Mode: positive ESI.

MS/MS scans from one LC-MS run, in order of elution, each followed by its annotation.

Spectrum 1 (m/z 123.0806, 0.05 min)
<123.081, 999> C8H11O+ precursor;
<112.040, 42>;
<105.070, 57> C8H9+ (loss of H2O);
<100.024, 67>;
<96.044, 149>;
<95.049, 447> C6H7O+ (loss of C2H4);
<79.054, 74> C6H7+ (loss of C2H4O);
<79.018, 88> C5H3O+ (loss of C3H8);
<72.937, 75>;
<55.935, 141>
Which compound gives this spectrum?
Ion C8H11O+, likely [M+H]+ of C8H10O; structure open. (p = 0.94).
Chance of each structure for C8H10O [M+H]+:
  4-Ethylphenol, CCc1ccc(O)cc1 (12%)
  2-Ethylphenol, CCc1ccccc1O (7%)
  3-Ethylphenol, CCc1cccc(O)c1 (6%)
  2-Phenylethanol, OCCc1ccccc1 (3%)
  1-Phenylethanol, CC(O)c1ccccc1 (3%)
  not listed (69%)

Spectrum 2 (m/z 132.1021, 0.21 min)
<122.019, 92>;
<116.071, 430> C5H10NO2+ (loss of CH4);
<113.964, 276>;
<100.024, 106>;
<98.060, 110> C5H8NO+ (loss of CH6O);
<88.004, 120>;
<86.097, 999> C5H12N+ (loss of CH2O2);
<72.937, 330>;
<72.045, 120> C3H6NO+ (loss of C3H8O);
<70.065, 630> C4H8N+ (loss of C2H6O2)
Annotation?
Ion C6H14NO2+, likely [M+H]+ of C6H13NO2; structure open. Class: Carboxylic acids and derivatives. (p = 0.94).
Chance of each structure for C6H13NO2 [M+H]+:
  Leucine, CC(C)CC(N)C(=O)O (37%)
  Isoleucine, CCC(C)C(N)C(=O)O (8%)
  not listed (55%)

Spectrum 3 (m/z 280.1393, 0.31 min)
<263.132, 134>;
<262.129, 999> C11H20NO6+ (loss of H2O);
<244.118, 464> C11H18NO5+ (loss of 2 H2O);
<234.134, 114> C10H20NO5+ (loss of CH2O2);
<216.123, 513> C10H18NO4+ (loss of CH2O2 + H2O);
<198.113, 102> C10H16NO3+ (loss of CH6O4);
<130.087, 146> C6H12NO2+;
<118.086, 233> C5H12NO2+;
<84.081, 103> C5H10N+;
<72.081, 251> C4H10N+
What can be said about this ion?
Ion C11H22NO7+, likely [M+H]+ of C11H21NO7; structure open. Class: Carboxylic acids and derivatives. (p = 0.91).
Chance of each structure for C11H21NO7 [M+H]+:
  N-(1-deoxy-fructopyranos-1-yl)-valine betaine, CC(C)C(NCC1(O)OCC(O)C(O)C1O)C(=O)O (16%)
  N-(1-Deoxy-1-fructosyl)valine, CC(C)C(NCC1(O)OC(CO)C(O)C1O)C(=O)O (13%)
  CC(C)C(NCC(=O)C(O)C(O)C(O)CO)C(=O)O (11%)
  not listed (60%)

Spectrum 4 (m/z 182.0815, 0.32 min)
<182.081, 107> C9H12NO3+ precursor;
<166.058, 43>;
<165.055, 406> C9H9O3+ (loss of NH3);
<147.044, 198> C9H7O2+ (loss of H2O + NH3);
<137.079, 91>;
<136.076, 999> C8H10NO+ (loss of CH2O2);
<123.044, 371> C7H7O2+ (loss of C2H5NO);
<119.049, 225> C8H7O+ (loss of CH5NO2);
<96.044, 38>;
<91.054, 61> C7H7+ (loss of C2H5NO3)
Best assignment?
C9H11NO3, seen as [M+H]+. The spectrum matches Tyrosine, NC(Cc1ccc(O)cc1)C(=O)O (MSI level 2). (Organic acids and derivatives > Carboxylic acids and derivatives)

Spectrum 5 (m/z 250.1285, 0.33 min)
<233.121, 109>;
<232.118, 949> C10H18NO5+ (loss of H2O);
<214.108, 462> C10H16NO4+ (loss of 2 H2O);
<204.123, 290> C9H18NO4+ (loss of CH2O2);
<186.113, 999> C9H16NO3+ (loss of CH2O2 + H2O);
<168.102, 181> C9H14NO2+ (loss of CH6O4);
<136.062, 892>;
<131.058, 116>;
<84.081, 144> C5H10N+;
<72.081, 283> C4H10N+
Annotation?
Ion C10H20NO6+, likely [M+H]+ of C10H19NO6; structure open. Class: Carboxylic acids and derivatives. (p = 0.93).
Chance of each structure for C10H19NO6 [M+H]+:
  CC(C)C(NCC(=O)C(O)C(O)CO)C(=O)O (20%)
  CC(C)C(NCC1(O)OCC(O)C1O)C(=O)O (in silico) (6%)
  not listed (74%)

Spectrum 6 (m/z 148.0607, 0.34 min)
<148.061, 66> C5H10NO4+ precursor;
<133.032, 59>;
<130.050, 292> C5H8NO3+ (loss of H2O);
<104.053, 70>;
<102.055, 349> C4H8NO2+ (loss of CH2O2);
<86.060, 34>;
<85.048, 45>;
<84.081, 24>;
<84.044, 999> C4H6NO+ (loss of CH2O2 + H2O);
<56.050, 79> C3H6N+ (loss of C2H4O4)
Annotation?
Neutral formula C5H9NO4 ([M+H]+); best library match glutamic acid, SMILES C(N)(CCC(=O)O)C(=O)O. (Organic acids and derivatives > Carboxylic acids and derivatives)

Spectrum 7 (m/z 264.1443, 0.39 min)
<247.137, 115>;
<246.134, 852> C11H20NO5+ (loss of H2O);
<228.123, 501> C11H18NO4+ (loss of 2 H2O);
<218.139, 255> C10H20NO4+ (loss of CH2O2);
<201.132, 123>;
<200.129, 999> C10H18NO3+ (loss of CH2O2 + H2O);
<182.118, 164> C10H16NO2+ (loss of CH6O4);
<131.058, 149>;
<122.071, 262>;
<86.096, 240> C5H12N+
What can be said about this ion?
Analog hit: a known compound | CC(C)CC(NC(C=O)C(O)C(O)C(O)CO)C(=O)O | [M+H]+ | delta -30.0106 | -CH2O. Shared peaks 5, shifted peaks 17. That gives C11H21NO6 ([M+H]+). The formula is firmer than the structure.

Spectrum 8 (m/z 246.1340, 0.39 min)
<246.134, 443> C11H20NO5+ precursor;
<229.118, 324>;
<228.123, 398> C11H18NO4+ (loss of H2O);
<200.129, 787> C10H18NO3+ (loss of CH2O2);
<183.113, 563>;
<131.058, 174>;
<118.086, 221> C5H12NO2+;
<86.096, 999> C5H12N+;
<84.045, 181> C4H6NO+;
<72.081, 364> C4H10N+
What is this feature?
Composition C11H20NO5+; not identified further. Class: Carboxylic acids and derivatives. (p = 0.95)

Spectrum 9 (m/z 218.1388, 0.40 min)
<218.139, 999> C10H20NO4+ precursor;
<200.129, 226> C10H18NO3+ (loss of H2O);
<118.086, 226> C5H12NO2+;
<101.060, 470> C5H9O2+;
<88.039, 127> C3H6NO2+;
<85.028, 155> C4H5O2+;
<84.081, 153> C5H10N+;
<74.060, 517> C3H8NO+;
<72.081, 148> C4H10N+;
<55.055, 110> C4H7+
What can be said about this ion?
Composition C10H20NO4+; not identified further. (p = 1.00)

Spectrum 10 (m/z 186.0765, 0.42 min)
<186.077, 147> C8H12NO4+ precursor;
<170.081, 129>;
<168.066, 39>;
<141.074, 76>;
<141.055, 39>;
<140.071, 999> C7H10NO2+ (loss of CH2O2);
<126.055, 67> C6H8NO2+ (loss of C2H4O2);
<112.076, 220> C6H10NO+ (loss of C2H2O3);
<84.081, 58> C5H10N+;
<84.045, 102> C4H6NO+
Annotation?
Composition C8H12NO4+; not identified further. (p = 1.00)

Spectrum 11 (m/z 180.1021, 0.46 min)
<180.102, 999> C10H14NO2+ precursor;
<164.071, 99> C9H10NO2+ (loss of CH4);
<163.087, 56>;
<154.098, 101>;
<150.055, 564> C8H8NO2+ (loss of C2H6);
<136.087, 55>;
<136.076, 84> C8H10NO+ (loss of C2H4O);
<111.968, 74>;
<94.065, 53> C6H8N+ (loss of C4H6O2);
<85.029, 98> C4H5O2+ (loss of C6H9N)
Best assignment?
Composition C10H14NO2+; not identified further. (p = 0.99)

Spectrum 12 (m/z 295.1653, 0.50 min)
<295.165, 999> C15H23N2O4+ precursor;
<277.156, 42>;
<175.144, 402> C8H19N2O2+;
<130.123, 39> C7H16NO+;
<130.087, 125> C6H12NO2+;
<121.029, 468> C7H5O2+;
<114.128, 44> C7H16N+;
<86.097, 46> C5H12N+;
<84.081, 251> C5H10N+;
<70.065, 51> C4H8N+
What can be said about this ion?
Ion C15H23N2O4+, likely [M+H]+ of C15H22N2O4; structure open. (p = 0.93)
